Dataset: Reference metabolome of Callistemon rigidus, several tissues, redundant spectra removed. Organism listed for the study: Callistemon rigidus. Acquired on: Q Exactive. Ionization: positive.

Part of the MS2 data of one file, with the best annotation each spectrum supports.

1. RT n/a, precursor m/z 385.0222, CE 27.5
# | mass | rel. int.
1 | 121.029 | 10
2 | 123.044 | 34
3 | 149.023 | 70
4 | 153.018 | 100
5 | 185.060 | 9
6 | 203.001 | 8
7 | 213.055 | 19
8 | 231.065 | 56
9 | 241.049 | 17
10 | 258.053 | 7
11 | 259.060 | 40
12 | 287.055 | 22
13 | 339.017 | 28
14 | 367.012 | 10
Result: C15H13O10S+; most likely C15H12O10S as [M+H]+. No structure assigned.
Peaks:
  121.029 = C7H5O2+
  123.044 = C7H7O2+
  149.023 = C8H5O3+
  153.018 = C7H5O4+
  185.060 = C12H9O2+
  203.001 = C7H7O5S+
  213.055 = C13H9O3+
  231.065 = C13H11O4+
  241.049 = C14H9O4+
  259.060 = C14H11O5+
  287.055 = C15H11O6+ (loss of H2O4S)
  339.017 = C14H11O8S+ (loss of CH2O2)
  367.012 = C15H11O9S+ (loss of H2O)

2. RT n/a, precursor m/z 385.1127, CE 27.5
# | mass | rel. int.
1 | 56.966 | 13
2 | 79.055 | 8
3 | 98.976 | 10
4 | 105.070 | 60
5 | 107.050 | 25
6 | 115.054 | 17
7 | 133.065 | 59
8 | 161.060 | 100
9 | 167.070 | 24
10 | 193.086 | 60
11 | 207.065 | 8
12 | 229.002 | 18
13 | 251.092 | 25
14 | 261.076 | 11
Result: C17H21O10+; most likely C17H20O10 as [M+H]+. No structure assigned.
Peaks:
  79.055 = C6H7+
  105.070 = C8H9+
  107.050 = C7H7O+
  115.054 = C9H7+
  133.065 = C9H9O+
  161.060 = C10H9O2+
  167.070 = C9H11O3+
  193.086 = C11H13O3+
  207.065 = C11H11O4+
  251.092 = C13H15O5+
  261.076 = C14H13O5+

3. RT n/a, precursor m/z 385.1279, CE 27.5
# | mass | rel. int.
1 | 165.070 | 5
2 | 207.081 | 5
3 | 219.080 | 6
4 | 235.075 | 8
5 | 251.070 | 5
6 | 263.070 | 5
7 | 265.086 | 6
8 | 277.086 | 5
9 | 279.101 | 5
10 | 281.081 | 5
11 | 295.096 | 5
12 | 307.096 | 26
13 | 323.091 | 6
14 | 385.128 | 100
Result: Ion formula C21H21O7+; adduct and structure open.
Peaks:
  165.070 = C13H9+
  207.081 = C15H11O+
  219.080 = C16H11O+
  235.075 = C16H11O2+
  251.070 = C16H11O3+
  263.070 = C17H11O3+
  265.086 = C17H13O3+
  277.086 = C18H13O3+
  279.101 = C18H15O3+
  281.081 = C17H13O4+
  295.096 = C18H15O4+ (loss of C3H6O3)
  307.096 = C19H15O4+ (loss of C2H6O3)
  323.091 = C19H15O5+ (loss of C2H6O2)
  385.128 = C21H21O7+ precursor

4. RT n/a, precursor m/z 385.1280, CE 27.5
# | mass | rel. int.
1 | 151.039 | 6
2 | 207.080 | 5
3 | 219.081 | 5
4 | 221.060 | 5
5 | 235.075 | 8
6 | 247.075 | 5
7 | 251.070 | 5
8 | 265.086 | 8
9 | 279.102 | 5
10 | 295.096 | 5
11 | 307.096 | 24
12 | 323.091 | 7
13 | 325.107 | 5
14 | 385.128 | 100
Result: C21H21O7+; most likely C21H20O7 as [M+H]+. No structure assigned.
Candidates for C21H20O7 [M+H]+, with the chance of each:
  COc1cc(-c2c3c(cc4c2OCO4)CC2COC(=O)C2C3)cc(OC)c1O (11%)
  COc1cc2c(c(OC)c1O)-c1cc3c(cc1CC1COC(=O)C1C2)OCO3 (11%)
  not listed (78%)
Peaks:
  151.039 = C8H7O3+
  207.080 = C15H11O+
  219.081 = C16H11O+
  221.060 = C15H9O2+
  235.075 = C16H11O2+
  247.075 = C17H11O2+
  251.070 = C16H11O3+
  265.086 = C17H13O3+
  279.102 = C18H15O3+
  295.096 = C18H15O4+ (loss of C3H6O3)
  307.096 = C19H15O4+ (loss of C2H6O3)
  323.091 = C19H15O5+ (loss of C2H6O2)
  325.107 = C19H17O5+ (loss of C2H4O2)
  385.128 = C21H21O7+ precursor

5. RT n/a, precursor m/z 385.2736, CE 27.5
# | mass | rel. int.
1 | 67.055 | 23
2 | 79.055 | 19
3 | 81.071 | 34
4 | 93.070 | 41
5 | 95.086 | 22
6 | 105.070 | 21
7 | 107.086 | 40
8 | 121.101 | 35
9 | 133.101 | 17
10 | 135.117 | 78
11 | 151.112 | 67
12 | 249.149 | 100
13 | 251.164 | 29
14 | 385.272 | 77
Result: Ion formula C25H37O3+; adduct and structure open.
Peaks:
  67.055 = C5H7+
  79.055 = C6H7+
  81.071 = C6H9+
  93.070 = C7H9+
  95.086 = C7H11+
  105.070 = C8H9+
  107.086 = C8H11+
  121.101 = C9H13+
  133.101 = C10H13+
  135.117 = C10H15+
  151.112 = C10H15O+
  249.149 = C15H21O3+
  251.164 = C15H23O3+
  385.272 = C25H37O3+ precursor

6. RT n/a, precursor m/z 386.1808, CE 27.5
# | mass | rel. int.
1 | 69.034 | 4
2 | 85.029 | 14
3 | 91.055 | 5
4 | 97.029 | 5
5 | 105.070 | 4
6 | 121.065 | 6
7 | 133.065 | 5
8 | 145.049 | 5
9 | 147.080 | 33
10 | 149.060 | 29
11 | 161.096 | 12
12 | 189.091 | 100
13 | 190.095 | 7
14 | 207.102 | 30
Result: C18H28NO8+; most likely C18H24O8 as [M+NH4]+. No structure assigned.
Peaks:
  85.029 = C4H5O2+
  91.055 = C7H7+
  97.029 = C5H5O2+
  121.065 = C8H9O+
  133.065 = C9H9O+
  145.049 = C6H9O4+
  147.080 = C10H11O+
  149.060 = C9H9O2+
  161.096 = C11H13O+
  189.091 = C12H13O2+
  207.102 = C12H15O3+

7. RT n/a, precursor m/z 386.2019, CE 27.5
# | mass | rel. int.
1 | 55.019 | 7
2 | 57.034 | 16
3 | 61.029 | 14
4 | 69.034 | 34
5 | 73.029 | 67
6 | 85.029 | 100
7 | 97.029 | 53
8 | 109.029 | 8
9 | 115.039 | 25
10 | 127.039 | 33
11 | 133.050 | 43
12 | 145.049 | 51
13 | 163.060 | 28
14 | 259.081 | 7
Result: C15H32NO10+; most likely C15H28O10 as [M+NH4]+. No structure assigned.
Peaks:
  55.019 = C3H3O+
  57.034 = C3H5O+
  61.029 = C2H5O2+
  69.034 = C4H5O+
  73.029 = C3H5O2+
  85.029 = C4H5O2+
  97.029 = C5H5O2+
  109.029 = C6H5O2+
  115.039 = C5H7O3+
  127.039 = C6H7O3+
  133.050 = C5H9O4+
  145.049 = C6H9O4+
  163.060 = C6H11O5+

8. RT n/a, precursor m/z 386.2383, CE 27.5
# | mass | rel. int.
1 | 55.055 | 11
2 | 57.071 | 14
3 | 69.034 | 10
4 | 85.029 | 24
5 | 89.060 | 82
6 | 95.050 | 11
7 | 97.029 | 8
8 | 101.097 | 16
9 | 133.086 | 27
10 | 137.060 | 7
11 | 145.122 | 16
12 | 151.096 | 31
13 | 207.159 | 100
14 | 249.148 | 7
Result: C16H36NO9+; most likely C16H32O9 as [M+NH4]+. No structure assigned.
Candidates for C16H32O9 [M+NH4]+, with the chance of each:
  CCCCOCCOCCOCCOC1OC(CO)C(O)C(O)C1O (in silico) (22%)
  not listed (78%)
Peaks:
  55.055 = C4H7+
  57.071 = C4H9+
  69.034 = C4H5O+
  85.029 = C4H5O2+
  89.060 = C4H9O2+
  95.050 = C6H7O+
  97.029 = C5H5O2+
  101.097 = C6H13O+
  133.086 = C6H13O3+
  137.060 = C8H9O2+
  145.122 = C8H17O2+
  151.096 = C6H15O4+
  207.159 = C10H23O4+

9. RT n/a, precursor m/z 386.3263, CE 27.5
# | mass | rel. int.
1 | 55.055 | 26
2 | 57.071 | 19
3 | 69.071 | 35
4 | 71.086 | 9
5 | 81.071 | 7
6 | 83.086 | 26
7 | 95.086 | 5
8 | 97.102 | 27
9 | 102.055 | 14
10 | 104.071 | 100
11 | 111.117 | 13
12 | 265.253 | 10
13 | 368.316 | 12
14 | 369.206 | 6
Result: Ion formula C22H44NO4+; adduct and structure open.
Peaks:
  55.055 = C4H7+
  57.071 = C4H9+
  69.071 = C5H9+
  71.086 = C5H11+
  81.071 = C6H9+
  83.086 = C6H11+
  95.086 = C7H11+
  97.102 = C7H13+
  102.055 = C4H8NO2+
  104.071 = C4H10NO2+
  111.117 = C8H15+
  265.253 = C18H33O+
  368.316 = C22H42NO3+ (loss of H2O)

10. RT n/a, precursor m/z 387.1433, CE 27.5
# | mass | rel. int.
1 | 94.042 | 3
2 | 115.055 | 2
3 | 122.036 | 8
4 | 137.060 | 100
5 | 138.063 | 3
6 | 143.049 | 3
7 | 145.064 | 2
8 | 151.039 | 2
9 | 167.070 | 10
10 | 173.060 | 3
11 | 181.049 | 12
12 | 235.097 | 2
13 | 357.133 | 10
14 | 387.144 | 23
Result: Ion formula C21H23O7+; adduct and structure open.
Peaks:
  137.060 = C8H9O2+
  167.070 = C9H11O3+
  181.049 = C9H9O4+
  357.133 = C20H21O6+ (loss of CH2O)
  387.144 = C21H23O7+ precursor

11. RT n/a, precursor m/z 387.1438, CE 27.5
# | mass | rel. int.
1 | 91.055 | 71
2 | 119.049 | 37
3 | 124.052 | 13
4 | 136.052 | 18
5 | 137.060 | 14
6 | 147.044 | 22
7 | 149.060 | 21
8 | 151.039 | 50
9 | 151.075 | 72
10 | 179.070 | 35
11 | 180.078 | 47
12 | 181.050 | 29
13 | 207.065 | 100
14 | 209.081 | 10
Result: Ion formula C21H23O7+; adduct and structure open.
Peaks:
  91.055 = C7H7+
  119.049 = C8H7O+
  124.052 = C7H8O2+•
  136.052 = C8H8O2+•
  137.060 = C8H9O2+
  147.044 = C9H7O2+
  149.060 = C9H9O2+
  151.039 = C8H7O3+
  151.075 = C9H11O2+
  179.070 = C10H11O3+
  180.078 = C10H12O3+•
  181.050 = C9H9O4+
  207.065 = C11H11O4+
  209.081 = C11H13O4+

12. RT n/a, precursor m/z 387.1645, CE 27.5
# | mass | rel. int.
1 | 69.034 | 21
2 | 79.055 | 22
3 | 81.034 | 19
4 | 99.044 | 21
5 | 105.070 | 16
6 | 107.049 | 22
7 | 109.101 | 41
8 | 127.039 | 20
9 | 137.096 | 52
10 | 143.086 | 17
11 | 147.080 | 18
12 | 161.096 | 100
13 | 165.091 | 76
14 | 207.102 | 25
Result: Ion formula C18H27O9+; adduct and structure open.
Peaks:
  69.034 = C4H5O+
  79.055 = C6H7+
  81.034 = C5H5O+
  99.044 = C5H7O2+
  105.070 = C8H9+
  107.049 = C7H7O+
  109.101 = C8H13+
  127.039 = C6H7O3+
  137.096 = C9H13O+
  143.086 = C11H11+
  147.080 = C10H11O+
  161.096 = C11H13O+
  165.091 = C10H13O2+
  207.102 = C12H15O3+
